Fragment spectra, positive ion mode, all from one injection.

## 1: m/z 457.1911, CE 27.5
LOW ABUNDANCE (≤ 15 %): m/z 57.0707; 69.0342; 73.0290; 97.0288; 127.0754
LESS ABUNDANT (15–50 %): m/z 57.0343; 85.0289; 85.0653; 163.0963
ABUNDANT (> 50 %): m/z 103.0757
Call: Assigned ions: 163.0963 C7H15O4+, 103.0757 C5H11O2+, 85.0653 C5H9O+, 85.0289 C4H5O2+, 69.0342 C4H5O+, 57.0343 C3H5O+. Ion formula C18H33O13+; adduct and structure open.

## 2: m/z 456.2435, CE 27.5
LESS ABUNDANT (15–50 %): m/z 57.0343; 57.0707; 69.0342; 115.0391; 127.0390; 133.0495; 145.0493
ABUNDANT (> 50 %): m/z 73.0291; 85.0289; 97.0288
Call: C19H38NO11+; most likely C19H34O11 as [M+NH4]+. No structure assigned.
Chance of each structure for C19H34O11 [M+NH4]+: CCCCCCCC(=O)OC1OC(COC2OCC(O)C(O)C2O)C(O)C(O)C1O (in silico): 21%; other: 79%

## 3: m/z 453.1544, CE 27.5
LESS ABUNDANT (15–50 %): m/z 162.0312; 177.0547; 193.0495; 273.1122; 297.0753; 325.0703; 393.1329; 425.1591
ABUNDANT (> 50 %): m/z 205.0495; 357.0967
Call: Ion formula C25H25O8+; adduct and structure open.

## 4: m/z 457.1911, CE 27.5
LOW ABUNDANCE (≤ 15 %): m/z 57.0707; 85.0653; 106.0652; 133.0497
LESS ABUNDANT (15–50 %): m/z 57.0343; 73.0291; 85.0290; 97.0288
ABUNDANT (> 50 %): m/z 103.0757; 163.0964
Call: Peaks explained: 163.0964 C7H15O4+, 103.0757 C5H11O2+, 97.0288 C5H5O2+, 85.0290 C4H5O2+, 73.0291 C3H5O2+, 57.0343 C3H5O+. C18H33O13+; most likely C18H32O13 as [M+H]+. No structure assigned.

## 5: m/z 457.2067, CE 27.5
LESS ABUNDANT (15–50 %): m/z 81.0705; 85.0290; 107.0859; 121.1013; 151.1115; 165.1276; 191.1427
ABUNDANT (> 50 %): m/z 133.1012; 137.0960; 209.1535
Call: Level 4: C22H32O10 | [M+H]+.

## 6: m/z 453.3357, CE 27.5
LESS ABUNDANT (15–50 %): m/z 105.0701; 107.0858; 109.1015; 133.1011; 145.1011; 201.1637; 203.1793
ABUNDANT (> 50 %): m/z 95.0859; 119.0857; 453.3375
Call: Assigned ions: 201.1637 C15H21+, 145.1011 C11H13+, 119.0857 C9H11+, 107.0858 C8H11+, 105.0701 C8H9+, 95.0859 C7H11+. Ion formula C30H45O3+; adduct and structure open.

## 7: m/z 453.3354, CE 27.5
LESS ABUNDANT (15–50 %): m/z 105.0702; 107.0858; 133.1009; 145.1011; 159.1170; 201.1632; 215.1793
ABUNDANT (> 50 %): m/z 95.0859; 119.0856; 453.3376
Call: Assigned ions: 215.1793 C16H23+, 133.1009 C10H13+, 119.0856 C9H11+, 107.0858 C8H11+, 105.0702 C8H9+, 95.0859 C7H11+. Ion formula C30H45O3+; adduct and structure open.

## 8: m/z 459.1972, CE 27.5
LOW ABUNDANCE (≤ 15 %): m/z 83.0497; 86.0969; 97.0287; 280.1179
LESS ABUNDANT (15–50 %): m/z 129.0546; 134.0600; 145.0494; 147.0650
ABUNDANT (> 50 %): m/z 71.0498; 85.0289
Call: Peaks explained: 134.0600 C8H8NO+, 129.0546 C6H9O3+, 85.0289 C4H5O2+, 71.0498 C4H7O+. C20H31N2O10+; most likely C20H27NO10 as [M+NH4]+. No structure assigned.
Chance of each structure for C20H27NO10 [M+NH4]+: CC1OC(OC2C(OC(C#N)c3ccccc3)OC(CO)C(O)C2O)C(O)C(O)C1O (in silico): 9%; Mandelonitrile rutinoside, CC1OC(OCC2OC(OC(C#N)c3ccccc3)C(O)C(O)C2O)C(O)C(O)C1O: 8%; CC1OC(OCC2OC(Oc3ccc(CC#N)cc3)C(O)C(O)C2O)C(O)C(O)C1O (in silico): 4%; other: 79%

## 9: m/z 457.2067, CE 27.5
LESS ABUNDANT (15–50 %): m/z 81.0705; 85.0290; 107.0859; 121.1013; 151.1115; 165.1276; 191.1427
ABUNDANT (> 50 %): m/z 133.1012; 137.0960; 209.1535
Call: C22H33O10+ fits the precursor and fragments; [M+H]+ of C22H32O10. Structure not assigned.

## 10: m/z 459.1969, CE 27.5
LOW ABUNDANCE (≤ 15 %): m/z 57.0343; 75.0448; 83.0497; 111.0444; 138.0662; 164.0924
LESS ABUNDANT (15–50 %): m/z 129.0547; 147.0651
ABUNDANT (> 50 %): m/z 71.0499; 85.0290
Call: Main product ions: 147.0651 C6H11O4+, 129.0547 C6H9O3+, 85.0290 C4H5O2+, 71.0499 C4H7O+. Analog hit: {[2-O-(6-Deoxy-alpha-L-mannopyranosyl)-beta-D-glucopyranosyl]oxy}(4-hydroxyphenyl)acetonitrile | CC1OC(OC2C(OC(C#N)c3ccc(O)cc3)OC(CO)C(O)C2O)C(O)C(O)C1O | [M+NH4]+ | delta -15.9949 | -O. That gives C20H27NO10 ([M+NH4]+). The formula is firmer than the structure.

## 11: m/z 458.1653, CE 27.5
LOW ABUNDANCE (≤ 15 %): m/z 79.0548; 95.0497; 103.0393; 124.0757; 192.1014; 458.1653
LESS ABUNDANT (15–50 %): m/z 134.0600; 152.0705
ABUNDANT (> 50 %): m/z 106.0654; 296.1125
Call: Assigned ions: 296.1125 C14H18NO6+, 134.0600 C8H8NO+, 106.0654 C7H8N+. Ion formula C20H28NO11+; adduct and structure open.

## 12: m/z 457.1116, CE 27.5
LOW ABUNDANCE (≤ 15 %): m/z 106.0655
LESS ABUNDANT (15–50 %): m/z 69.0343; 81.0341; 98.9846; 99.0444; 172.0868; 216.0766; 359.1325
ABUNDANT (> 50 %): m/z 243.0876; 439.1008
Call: Formula C17H21N4O9P, ion [M+H]+. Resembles flavin mononucleotide (Cc1cc2nc3c(=O)[nH]c(=O)nc-3n(CC(O)C(O)C(O)COP(=O)(O)O)c2cc1C) but not peak for peak; possibly an isomer.

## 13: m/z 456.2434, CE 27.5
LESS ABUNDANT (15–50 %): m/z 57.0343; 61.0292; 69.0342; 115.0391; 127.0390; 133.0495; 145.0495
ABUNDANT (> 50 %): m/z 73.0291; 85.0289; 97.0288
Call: C19H38NO11+; most likely C19H34O11 as [M+NH4]+. No structure assigned. Likely class: Fatty Acyls.
Chance of each structure for C19H34O11 [M+NH4]+: CCCCCCCC(=O)OC1OC(COC2OCC(O)C(O)C2O)C(O)C(O)C1O (in silico): 21%; other: 79%

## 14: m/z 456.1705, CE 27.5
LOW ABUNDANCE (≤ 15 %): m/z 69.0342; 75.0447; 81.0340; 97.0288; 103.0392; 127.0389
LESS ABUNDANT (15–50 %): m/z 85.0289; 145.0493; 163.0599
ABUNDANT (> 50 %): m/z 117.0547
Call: Ion formula probably C17H30NO13+.

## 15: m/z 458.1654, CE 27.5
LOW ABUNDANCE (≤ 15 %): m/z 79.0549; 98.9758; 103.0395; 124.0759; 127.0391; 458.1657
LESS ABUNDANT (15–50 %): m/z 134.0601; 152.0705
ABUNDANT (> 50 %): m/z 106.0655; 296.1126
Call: Ion formula C20H28NO11+; adduct and structure open.

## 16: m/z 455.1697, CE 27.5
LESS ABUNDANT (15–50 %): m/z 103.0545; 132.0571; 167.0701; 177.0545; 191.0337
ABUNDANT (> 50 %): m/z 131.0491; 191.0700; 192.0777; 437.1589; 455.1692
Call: Fragment formulas: 437.1589 C25H25O7+, 191.0700 C11H11O3+. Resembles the [M+H]+ spectrum of Moluccanin (COc1cc(C2Oc3cc4oc(=O)ccc4cc3OC2CO)cc(OC)c1O, m/z 387.1074); the precursor differs by +C5H8. So [M+H]+ of C25H26O8. Treat the relationship as a lead only.

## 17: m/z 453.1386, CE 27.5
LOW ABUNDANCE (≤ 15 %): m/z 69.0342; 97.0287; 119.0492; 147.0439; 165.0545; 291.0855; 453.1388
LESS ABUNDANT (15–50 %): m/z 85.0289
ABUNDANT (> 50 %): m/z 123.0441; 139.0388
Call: C21H25O11+; most likely C21H24O11 as [M+H]+. No structure assigned.
Chance of each structure for C21H24O11 [M+H]+: Catechin 7-O-glucopyranoside, OCC1OC(Oc2cc(O)c3c(c2)OC(c2ccc(O)c(O)c2)C(O)C3)C(O)C(O)C1O: 50%; Catechin-5-O-glucoside, OCC1OC(Oc2cc(O)cc3c2CC(O)C(c2ccc(O)c(O)c2)O3)C(O)C(O)C1O: 17%; Catechin 4'-O-glucopyranoside, OCC1OC(Oc2ccc(C3Oc4cc(O)cc(O)c4CC3O)cc2O)C(O)C(O)C1O: 7%; Catechin 3'-glucoside, OCC1OC(Oc2cc(C3Oc4cc(O)cc(O)c4CC3O)ccc2O)C(O)C(O)C1O: 5%; other: 21%

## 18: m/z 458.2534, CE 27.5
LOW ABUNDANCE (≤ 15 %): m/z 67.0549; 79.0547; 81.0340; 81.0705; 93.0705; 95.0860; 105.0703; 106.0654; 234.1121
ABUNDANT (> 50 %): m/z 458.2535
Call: Ion formula probably C26H36NO6+.

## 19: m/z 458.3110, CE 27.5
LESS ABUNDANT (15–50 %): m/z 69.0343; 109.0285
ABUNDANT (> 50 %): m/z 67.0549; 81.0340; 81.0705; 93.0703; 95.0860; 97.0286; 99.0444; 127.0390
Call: C24H44NO7+; most likely C24H40O7 as [M+NH4]+. No structure assigned.

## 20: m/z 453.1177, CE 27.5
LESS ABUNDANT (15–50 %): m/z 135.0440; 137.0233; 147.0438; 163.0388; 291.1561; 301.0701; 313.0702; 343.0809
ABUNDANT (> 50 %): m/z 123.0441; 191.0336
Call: Ion formula C24H21O9+; adduct and structure open. Likely class: Flavonoids.

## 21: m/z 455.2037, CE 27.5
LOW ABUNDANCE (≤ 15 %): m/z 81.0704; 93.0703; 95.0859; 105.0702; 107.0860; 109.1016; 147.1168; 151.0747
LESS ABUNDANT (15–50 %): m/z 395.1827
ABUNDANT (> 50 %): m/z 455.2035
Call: C24H32NaO7+; most likely C24H32O7 as [M+Na]+. No structure assigned.

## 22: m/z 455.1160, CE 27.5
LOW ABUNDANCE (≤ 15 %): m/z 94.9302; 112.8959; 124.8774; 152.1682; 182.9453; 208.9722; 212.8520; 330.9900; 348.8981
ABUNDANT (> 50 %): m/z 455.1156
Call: Unassigned.

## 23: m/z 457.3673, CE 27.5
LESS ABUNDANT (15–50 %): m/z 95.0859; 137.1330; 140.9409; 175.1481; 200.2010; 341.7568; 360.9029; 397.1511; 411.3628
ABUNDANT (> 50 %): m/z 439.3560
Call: Ion formula C30H49O3+; adduct and structure open.
Chance of each structure for C30H48O3 [M+H]+: Polpunonic acid, CC1C(=O)CCC2C1(C)CCC1C2(C)CCC2(C)C3CC(C)(C(=O)O)CCC3(C)CCC12C: 27%; Oleanolic acid, CC1(C)CCC2(C(=O)O)CCC3(C)C(=CCC4C5(C)CCC(O)C(C)(C)C5CCC43C)C2C1: 8%; CC1C(=O)CCC2C1(C)CCC1C2(C)CCC2(C)C3CC(C)(C)CCC3(C(=O)O)CCC12C: 4%; other: 61%

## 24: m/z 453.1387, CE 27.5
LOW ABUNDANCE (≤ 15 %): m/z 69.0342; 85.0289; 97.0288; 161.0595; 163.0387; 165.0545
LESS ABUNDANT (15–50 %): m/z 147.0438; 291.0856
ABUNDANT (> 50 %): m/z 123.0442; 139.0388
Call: C21H25O11+; most likely C21H24O11 as [M+H]+. No structure assigned.
Chance of each structure for C21H24O11 [M+H]+: Catechin 7-O-glucopyranoside, OCC1OC(Oc2cc(O)c3c(c2)OC(c2ccc(O)c(O)c2)C(O)C3)C(O)C(O)C1O: 50%; Catechin-5-O-glucoside, OCC1OC(Oc2cc(O)cc3c2CC(O)C(c2ccc(O)c(O)c2)O3)C(O)C(O)C1O: 17%; Catechin 4'-O-glucopyranoside, OCC1OC(Oc2ccc(C3Oc4cc(O)cc(O)c4CC3O)cc2O)C(O)C(O)C1O: 7%; Catechin 3'-glucoside, OCC1OC(Oc2cc(C3Oc4cc(O)cc(O)c4CC3O)ccc2O)C(O)C(O)C1O: 5%; other: 21%

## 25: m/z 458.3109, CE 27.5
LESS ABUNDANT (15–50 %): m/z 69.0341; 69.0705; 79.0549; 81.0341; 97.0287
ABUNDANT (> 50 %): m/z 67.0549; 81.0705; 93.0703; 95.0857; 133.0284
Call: C24H44NO7+; most likely C24H40O7 as [M+NH4]+. No structure assigned.

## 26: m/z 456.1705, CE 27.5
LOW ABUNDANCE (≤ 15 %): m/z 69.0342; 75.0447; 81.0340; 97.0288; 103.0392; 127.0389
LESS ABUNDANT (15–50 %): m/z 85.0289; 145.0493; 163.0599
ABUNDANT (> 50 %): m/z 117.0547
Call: Ion formula probably C17H30NO13+.

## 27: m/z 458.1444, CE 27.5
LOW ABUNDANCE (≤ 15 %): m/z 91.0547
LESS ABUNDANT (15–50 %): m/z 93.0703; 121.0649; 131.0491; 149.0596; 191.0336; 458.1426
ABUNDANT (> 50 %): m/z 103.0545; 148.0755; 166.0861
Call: Fragments: 148.0755 C9H10NO+, 103.0545 C8H7+. Ion formula probably C23H24NO9+.

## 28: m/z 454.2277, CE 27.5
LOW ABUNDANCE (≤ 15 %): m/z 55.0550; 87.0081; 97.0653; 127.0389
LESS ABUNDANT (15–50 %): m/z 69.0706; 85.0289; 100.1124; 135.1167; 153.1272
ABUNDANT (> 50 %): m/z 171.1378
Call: C19H36NO11+; most likely C19H32O11 as [M+NH4]+. No structure assigned.

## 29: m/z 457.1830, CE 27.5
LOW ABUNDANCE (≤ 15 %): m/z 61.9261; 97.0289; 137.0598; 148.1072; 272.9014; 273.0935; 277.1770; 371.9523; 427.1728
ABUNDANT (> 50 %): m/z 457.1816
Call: Ion formula C23H30NaO8+; adduct and structure open.

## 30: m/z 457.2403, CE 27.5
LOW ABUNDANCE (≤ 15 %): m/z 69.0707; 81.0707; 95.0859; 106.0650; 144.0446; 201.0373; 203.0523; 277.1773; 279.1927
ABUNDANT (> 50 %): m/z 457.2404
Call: C21H38NaO9+; most likely C21H38O9 as [M+Na]+. No structure assigned.

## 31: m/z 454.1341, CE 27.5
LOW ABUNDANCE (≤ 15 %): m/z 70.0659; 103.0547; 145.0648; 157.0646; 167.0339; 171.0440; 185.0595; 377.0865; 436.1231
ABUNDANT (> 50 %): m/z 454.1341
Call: Ion formula probably C20H24NO11+.

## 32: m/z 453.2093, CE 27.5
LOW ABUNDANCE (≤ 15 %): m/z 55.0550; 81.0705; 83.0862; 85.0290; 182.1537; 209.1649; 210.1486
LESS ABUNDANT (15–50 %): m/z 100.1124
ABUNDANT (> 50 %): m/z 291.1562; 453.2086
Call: C21H34NaO9+; most likely C21H34O9 as [M+Na]+. No structure assigned.

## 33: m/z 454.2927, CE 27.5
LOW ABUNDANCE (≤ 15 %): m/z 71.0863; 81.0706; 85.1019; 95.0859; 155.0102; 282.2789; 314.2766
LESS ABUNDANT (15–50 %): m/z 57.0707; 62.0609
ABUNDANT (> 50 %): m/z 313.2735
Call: Fragments: 313.2735 C19H37O3+, 282.2789 C18H36NO+, 85.1019 C6H13+, 71.0863 C5H11+, 62.0609 C2H8NO+, 57.0707 C4H9+. Fragments are those of a lysophosphatidylethanolamine. Mass fits LPE 16:0, C21H44NO7P, as [M+H]+. The spectrum gives chain length, not branching or attachment site.

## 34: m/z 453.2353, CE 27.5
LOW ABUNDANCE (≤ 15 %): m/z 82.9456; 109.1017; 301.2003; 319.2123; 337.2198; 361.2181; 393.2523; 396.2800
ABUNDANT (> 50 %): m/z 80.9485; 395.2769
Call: No annotation.

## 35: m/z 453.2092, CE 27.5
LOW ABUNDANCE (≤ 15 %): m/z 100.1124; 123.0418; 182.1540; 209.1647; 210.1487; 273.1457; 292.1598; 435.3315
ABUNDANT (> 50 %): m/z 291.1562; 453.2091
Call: Peaks explained: 291.1562 C15H24NaO4+, 273.1457 C15H22NaO3+, 123.0418 C5H8NaO2+. C21H34NaO9+; most likely C21H34O9 as [M+Na]+. No structure assigned.

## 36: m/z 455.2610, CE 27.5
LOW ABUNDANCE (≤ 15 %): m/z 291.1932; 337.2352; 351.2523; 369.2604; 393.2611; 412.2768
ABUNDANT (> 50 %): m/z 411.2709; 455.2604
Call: C22H40NaO8+; most likely C22H40O8 as [M+Na]+. No structure assigned.

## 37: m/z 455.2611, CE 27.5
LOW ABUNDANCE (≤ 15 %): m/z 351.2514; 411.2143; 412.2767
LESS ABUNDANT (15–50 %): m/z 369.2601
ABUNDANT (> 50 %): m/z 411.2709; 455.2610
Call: C22H40NaO8+; most likely C22H40O8 as [M+Na]+. No structure assigned.

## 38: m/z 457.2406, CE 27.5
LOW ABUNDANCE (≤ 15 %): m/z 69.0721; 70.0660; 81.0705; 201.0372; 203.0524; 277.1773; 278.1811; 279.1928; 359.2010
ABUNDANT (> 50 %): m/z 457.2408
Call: Assigned ions: 279.1928 C15H28NaO3+, 277.1773 C15H26NaO3+. C21H38NaO9+; most likely C21H38O9 as [M+Na]+. No structure assigned.

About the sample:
Source given for the study: Clematis chinensis
Acquired on: Q Exactive
Study: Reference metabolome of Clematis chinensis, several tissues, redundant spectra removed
